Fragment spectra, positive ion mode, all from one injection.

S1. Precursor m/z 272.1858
86.0601 | 58 = C4H8NO+ / 87.0442 | 81 = C4H7O2+ / 98.0602 | 97 = C5H8NO+ / 100.0757 | 28 / 101.0598 | 179 = C5H9O2+ / 104.0708 | 86 = C4H10NO2+ / 138.0914 | 20 / 140.1071 | 166 = C8H14NO+ / 166.0862 | 21 / 168.1022 | 137 = C9H14NO2+ / 202.1070 | 20 / 204.1233 | 999 = C9H18NO4+ loss of C5H8 / 208.0986 | 20 / 226.1074 | 25 / 254.1025 | 36 / 272.1866 | 449 = precursor
Result: Tentative composition C14H26NO4+. Elutes at 238 s.

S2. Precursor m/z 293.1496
107.0854 | 20 = C8H11+ / 119.0856 | 21 = C9H11+ / 124.0759 | 26 = C7H10NO+ / 131.0856 | 24 = C10H11+ / 133.1012 | 22 = C10H13+ / 145.1012 | 30 = C11H13+ / 157.1012 | 25 = C12H13+ / 159.0804 | 30 = C11H11O+ / 159.1172 | 43 = C12H15+ / 161.0960 | 22 = C11H13O+ / 163.0754 | 18 = C10H11O2+ / 167.0817 | 19 = C8H11N2O2+ / 173.0958 | 28 = C12H13O+ / 187.0753 | 19 = C12H11O2+ / 187.1113 | 29 = C13H15O+ / 201.0891 | 32 / 203.1054 | 23 / 204.1020 | 18 = C12H14NO2+ loss of C3H7NO2 / 205.0827 | 22 / 229.0838 | 33 / 229.1339 | 24 = C14H17N2O+ loss of CH2O2 + H2O / 230.1187 | 18 = C14H16NO2+ loss of CH5NO2 / 231.1501 | 29 = C14H19N2O+ loss of CH2O3 / 233.1312 | 44 / 247.0982 | 29 / 247.1435 | 68 = C14H19N2O2+ loss of CH2O2 / 248.1282 | 55 = C14H18NO3+ loss of CH3NO / 249.1597 | 43 = C14H21N2O2+ loss of CO2 / 257.1273 | 33 / 258.1129 | 26 = C15H16NO3+ loss of H2O + NH3 / 261.1236 | 112 = C14H17N2O3+ loss of CH4O / 275.1018 | 52 / 275.1392 | 393 = C15H19N2O3+ loss of H2O / 275.1708 | 18 / 276.1236 | 63 = C15H18NO4+ loss of NH3 / 293.1501 | 999 = precursor
Result: Composition C15H21N2O4+; not identified further. Elutes at 240 s.

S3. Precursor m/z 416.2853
87.0441 | 37 / 89.0599 | 999 = C4H9O2+ / 107.0703 | 34 / 133.0860 | 894 = C6H13O3+ / 177.1124 | 327 = C8H17O4+ / 203.1066 | 20 / 221.1380 | 38 / 239.1496 | 40 = C10H23O6+ / 243.1015 | 29 / 245.1163 | 27 / 271.0958 | 21 / 273.1120 | 20 / 275.0916 | 22 / 283.1753 | 53 = C12H27O7+ / 289.1073 | 41 / 293.1023 | 20 / 299.0922 | 21 / 299.1290 | 24 / 307.1169 | 35 / 317.1024 | 51 / 317.1389 | 28 / 327.2021 | 57 = C14H31O8+ loss of C4H11NO / 335.1129 | 76 / 335.1493 | 25 / 345.0962 | 39 / 345.1336 | 23 / 353.1241 | 53 / 363.1070 | 66 / 363.1451 | 39 / 371.2280 | 521 = C16H35O9+ loss of C2H7N / 381.1164 | 96 / 381.1564 | 23 / 399.1241 | 39 / 416.2878 | 93 = precursor
Result: Likely formula C18H38O9 ([M+NH4]+, ion C18H42NO9+). Class: Organooxygen compounds. Elutes at 242 s.

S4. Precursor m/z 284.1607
84.0445 | 43 = C4H6NO+ / 86.0965 | 56 = C5H12N+ / 89.0598 | 228 = C4H9O2+ / 103.0755 | 51 = C5H11O2+ / 110.0718 | 23 = C5H8N3+ / 129.0658 | 26 = C5H9N2O2+ / 132.1022 | 40 = C6H14NO2+ / 133.0860 | 96 = C6H13O3+ / 147.1016 | 43 = C7H15O3+ / 151.0966 | 27 = C6H15O4+ / 156.0771 | 37 = C6H10N3O2+ / 165.0916 | 21 = C10H13O2+ / 170.0925 | 103 = C7H12N3O2+ / 193.0864 | 28 = C11H13O3+ loss of C2H9N3O / 197.1286 | 130 = C10H17N2O2+ loss of C3H5NO2 / 204.1504 | 23 = C12H18N3+ loss of CH4O4 / 206.0805 | 26 = C11H12NO3+ loss of C2H10N2O / 209.1387 | 26 / 220.0964 | 46 = C12H14NO3+ loss of CH8N2O / 222.1607 | 29 = C12H20N3O+ loss of CH2O3 / 224.1041 | 22 = C10H14N3O3+ loss of C3H8O / 224.1642 | 35 / 238.1072 | 43 = C12H16NO4+ loss of CH6N2 / 240.1354 | 25 = C11H18N3O3+ loss of C2H4O / 240.1717 | 22 = C12H22N3O2+ loss of CO2 / 243.1344 | 73 = C11H19N2O4+ loss of C2H3N / 248.0916 | 26 / 248.1392 | 51 = C13H18N3O2+ loss of 2 H2O / 252.0874 | 20 / 252.1357 | 33 / 266.1038 | 72 / 266.1510 | 269 = C13H20N3O3+ loss of H2O / 266.2107 | 40 / 267.1322 | 19 / 267.1805 | 86 / 284.1613 | 999 = precursor
Result: Tentative composition C13H22N3O4+. Another ion of the same compound would help confirm this. Elutes at 244 s.

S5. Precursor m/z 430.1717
87.0441 | 502 = C4H7O2+ / 89.0599 | 742 = C4H9O2+ / 103.0390 | 999 = C4H7O3+ / 131.0705 | 217 = C6H11O3+ / 133.0859 | 550 = C6H13O3+ / 177.1128 | 279 = C8H17O4+ / 201.0910 | 222 = C13H13O2+ / 215.1071 | 170 = C14H15O2+ / 243.1020 | 211 / 257.1180 | 202 = C16H17O3+ / 259.1324 | 213 = C16H19O3+ / 271.0967 | 211 = C16H15O4+ / 275.0924 | 172 / 275.1281 | 169 = C16H19O4+ / 285.1132 | 277 = C17H17O4+ / 287.1276 | 204 = C17H19O4+ / 289.1073 | 236 = C16H17O5+ / 303.1225 | 448 = C17H19O5+ / 307.1182 | 198 = C16H19O6+ / 313.1073 | 282 = C18H17O5+ / 317.1025 | 213 = C17H17O6+ / 331.1177 | 641 = C18H19O6+ loss of CH9NO4 / 335.1125 | 212 = C17H19O7+ loss of C2H9NO3 / 349.0905 | 265 / 349.1286 | 693 = C18H21O7+ loss of CH7NO3 / 353.1234 | 173 = C17H21O8+ loss of C2H7NO2 / 359.1119 | 305 = C19H19O7+ loss of H9NO3 / 359.1507 | 171 / 367.1003 | 186 / 367.1396 | 406 = C18H23O8+ loss of CH5NO2 / 377.1236 | 744 = C19H21O8+ loss of 2 H2O + NH3 / 377.1620 | 185 / 385.2065 | 369 / 395.0949 | 344 / 395.1360 | 950 / 413.1490 | 266
Result: Likely formula C19H24O10 ([M+NH4]+, ion C19H28NO10+). Elutes at 246 s.

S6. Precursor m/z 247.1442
86.0965 | 15 / 145.1015 | 16 / 159.0810 | 18 / 173.0954 | 19 / 186.1152 | 28 / 201.0909 | 18 / 201.1391 | 249 = C13H17N2+ loss of CH2O2 / 203.1547 | 18 / 229.0967 | 24 / 229.1340 | 747 = C14H17N2O+ loss of H2O / 247.1448 | 999 = precursor
Result: Composition C14H19N2O2+; not identified further. Elutes at 249 s.

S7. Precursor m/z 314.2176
87.0443 | 22 / 89.0599 | 717 = C4H9O2+ / 103.0755 | 999 = C5H11O2+ / 124.0758 | 25 / 133.0861 | 486 = C6H13O3+ / 147.1017 | 311 = C7H15O3+ / 177.1125 | 123 / 184.0972 | 25 / 195.0518 | 21 / 208.0977 | 24 / 209.1391 | 30 / 222.0767 | 25 / 222.1121 | 27 / 232.0989 | 21 / 233.0814 | 30 / 233.1178 | 23 / 236.0927 | 40 / 250.1080 | 69 / 251.0919 | 21 / 253.1655 | 26 / 254.1019 | 38 / 261.1133 | 23 / 268.1178 | 62 / 278.1041 | 46 / 279.0876 | 31 / 279.1233 | 37 / 282.0980 | 32 / 296.0785 | 23 / 296.1136 | 158 / 296.1504 | 26 / 296.1869 | 22 / 297.0981 | 32 / 297.1350 | 33 / 297.1913 | 440 = C13H29O7+ loss of NH3
Result: Likely formula C13H28O7 ([M+NH4]+, ion C13H32NO7+). Elutes at 249 s.
Ranked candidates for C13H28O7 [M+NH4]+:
46% hexaethylene glycol monomethyl ether, COCCOCCOCCOCCOCCOCCO
54% something else

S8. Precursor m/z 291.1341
93.0701 | 22 = C7H9+ / 99.0442 | 25 = C5H7O2+ / 110.0601 | 29 = C6H8NO+ / 122.0601 | 26 = C7H8NO+ / 124.0759 | 29 = C7H10NO+ / 136.0760 | 28 = C8H10NO+ / 138.0914 | 25 = C8H12NO+ / 145.1013 | 33 = C11H13+ / 157.1005 | 33 = C12H13+ / 159.0805 | 24 = C11H11O+ / 159.1168 | 24 = C12H15+ / 161.1077 | 65 = C10H13N2+ / 171.1168 | 34 = C13H15+ / 173.0959 | 34 = C12H13O+ / 185.0963 | 32 = C13H13O+ / 199.1114 | 38 = C14H15O+ loss of CH4N2O3 / 202.1230 | 45 = C13H16NO+ loss of C2H3NO3 / 203.1071 | 22 = C13H15O2+ loss of C2H4N2O2 / 204.0773 | 52 = C12H12O3+• / 205.0992 | 30 / 217.0976 | 39 = C12H13N2O2+ loss of C3H6O2 / 217.1230 | 22 = C14H17O2+ loss of CH2N2O2 / 227.1061 | 32 / 228.1025 | 47 = C14H14NO2+ loss of CH5NO2 / 230.0568 | 69 = C13H10O4+• / 230.1183 | 26 = C14H16NO2+ loss of CH3NO2 / 231.1145 | 22 / 245.1279 | 108 = C14H17N2O2+ loss of CH2O2 / 246.1127 | 61 = C14H16NO3+ loss of CH3NO / 259.1093 | 52 / 259.1464 | 31 / 263.1406 | 29 / 273.1242 | 202 = C15H17N2O3+ loss of H2O / 273.1564 | 28 / 274.1075 | 96 = C15H16NO4+ loss of NH3 / 291.1342 | 999 = precursor
Result: Composition C15H19N2O4+; not identified further. Elutes at 254 s.

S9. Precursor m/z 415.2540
87.0442 | 56 = C4H7O2+ / 89.0598 | 999 = C4H9O2+ / 107.0703 | 29 = C4H11O3+ / 133.0860 | 571 = C6H13O3+ / 177.1123 | 107 = C8H17O4+
Result: Tentative: Nonaethylene glycol (C18H38O10, [M+H]+), OCCOCCOCCOCCOCCOCCOCCOCCOCCO, or a close isomer. Elutes at 256 s.

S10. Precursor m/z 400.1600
99.0443 | 173 = C5H7O2+ / 157.1017 | 165 = C12H13+ / 187.1118 | 148 = C13H15O+ / 189.0914 | 175 = C12H13O2+ / 201.0913 | 178 = C13H13O2+ / 213.0911 | 150 = C14H13O2+ / 215.1069 | 213 = C14H15O2+ / 227.1069 | 253 = C15H15O2+ / 229.1223 | 220 = C15H17O2+ / 231.1019 | 243 = C14H15O3+ / 245.1172 | 194 = C15H17O3+ / 255.1020 | 174 = C16H15O3+ / 255.1383 | 145 = C17H19O2+ / 257.1180 | 240 = C16H17O3+ / 259.0979 | 255 / 273.1125 | 370 = C16H17O4+ / 277.1079 | 202 = C15H17O5+ / 291.1230 | 257 = C16H19O5+ / 301.1074 | 425 = C17H17O5+ loss of CH9NO4 / 301.1439 | 282 / 305.1031 | 209 = C16H17O6+ loss of C2H9NO3 / 319.0808 | 147 = C16H15O7+ loss of C2H11NO2 / 319.1180 | 828 = C17H19O6+ loss of CH7NO3 / 319.1548 | 197 / 329.1022 | 254 = C18H17O6+ loss of H9NO3 / 329.1395 | 239 / 336.1121 | 156 / 336.1463 | 145 / 337.1286 | 584 = C17H21O7+ loss of CH5NO2 / 347.1130 | 685 = C18H19O7+ loss of 2 H2O + NH3 / 347.1509 | 321 / 365.1237 | 999 = C18H21O8+ loss of H2O + NH3 / 365.1614 | 445 / 382.1523 | 279 / 383.1346 | 566 = C18H23O9+ loss of NH3 / 400.1575 | 200 = precursor
Result: Likely formula C18H22O9 ([M+NH4]+, ion C18H26NO9+). Elutes at 258 s.

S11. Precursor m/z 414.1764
205.0866 | 169 = C12H13O3+ / 215.1077 | 211 = C14H15O2+ / 227.1077 | 277 = C15H15O2+ / 231.1019 | 190 = C14H15O3+ / 241.1228 | 211 = C16H17O2+ / 243.1390 | 195 = C16H19O2+ / 255.1024 | 213 = C16H15O3+ / 261.1135 | 185 / 269.1184 | 263 = C17H17O3+ / 271.1329 | 183 = C17H19O3+ / 273.1125 | 222 = C16H17O4+ / 287.0923 | 248 = C16H15O5+ / 287.1283 | 456 = C17H19O4+ / 297.1132 | 248 = C18H17O4+ / 301.1082 | 197 = C17H17O5+ / 305.1033 | 263 = C16H17O6+ / 305.1388 | 246 = C17H21O5+ / 315.0866 | 204 = C17H15O6+ loss of C2H13NO3 / 315.1236 | 542 = C18H19O5+ loss of CH9NO4 / 317.1391 | 202 = C18H21O5+ loss of CH7NO4 / 319.1184 | 217 = C17H19O6+ loss of C2H9NO3 / 333.0970 | 433 = C17H17O7+ loss of C2H11NO2 / 333.1343 | 719 = C18H21O6+ loss of CH7NO3 / 343.1179 | 422 = C19H19O6+ loss of H9NO3 / 351.1089 | 368 = C17H19O8+ loss of C2H9NO / 351.1433 | 369 = C18H23O7+ loss of CH5NO2 / 361.0915 | 269 / 361.1288 | 776 = C19H21O7+ loss of 2 H2O + NH3 / 361.1668 | 168 / 378.1233 | 212 / 379.1015 | 571 / 379.1403 | 999 = C19H23O8+ loss of H2O + NH3 / 396.1244 | 274 / 397.1131 | 277 / 397.1538 | 434 / 414.1808 | 436 = precursor
Result: Likely formula C19H24O9 ([M+NH4]+, ion C19H28NO9+). Elutes at 261 s.

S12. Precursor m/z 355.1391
109.0650 | 318 = C7H9O+ / 157.1013 | 305 = C12H13+ / 159.0808 | 357 = C11H11O+ / 159.1170 | 333 = C12H15+ / 161.0964 | 345 = C11H13O+ / 173.0964 | 394 = C12H13O+ / 175.0755 | 376 = C11H11O2+ / 175.1118 | 323 = C12H15O+ / 187.1123 | 375 = C13H15O+ / 189.0914 | 430 = C12H13O2+ / 191.1067 | 308 = C12H15O2+ / 201.0914 | 322 = C13H13O2+ / 203.1064 | 605 = C13H15O2+ / 205.0853 | 336 = C12H13O3+ / 213.0913 | 347 = C14H13O2+ / 217.0859 | 376 = C13H13O3+ / 217.1215 | 348 / 221.0808 | 321 = C12H13O4+ / 227.1072 | 404 = C15H15O2+ / 229.1227 | 330 = C15H17O2+ / 231.1017 | 559 = C14H15O3+ / 245.0801 | 365 / 245.1175 | 763 = C15H17O3+ / 255.1023 | 351 = C16H15O3+ / 265.0340 | 453 / 273.1127 | 768 = C16H17O4+ loss of CH6O4 / 277.1104 | 305 / 291.0876 | 358 = C15H15O6+ loss of C2H8O2 / 291.1236 | 999 = C16H19O5+ loss of CH2O2 + H2O / 301.1077 | 360 = C17H17O5+ loss of 3 H2O / 309.1359 | 348 / 319.1200 | 649 / 320.1158 | 303 / 337.1312 | 842 / 338.1263 | 319 / 355.1393 | 643 = precursor
Result: Likely formula C17H22O8 ([M+H]+, ion C17H23O8+). Elutes at 263 s.

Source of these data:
Source given for the study: environmental samples
Acquired on: Q Exactive
This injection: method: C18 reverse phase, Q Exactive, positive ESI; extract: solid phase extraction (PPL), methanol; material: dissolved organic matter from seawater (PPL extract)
Title: Lab ETNP 2017 and 2018
Tags: DOM, marine metabolomes
Repository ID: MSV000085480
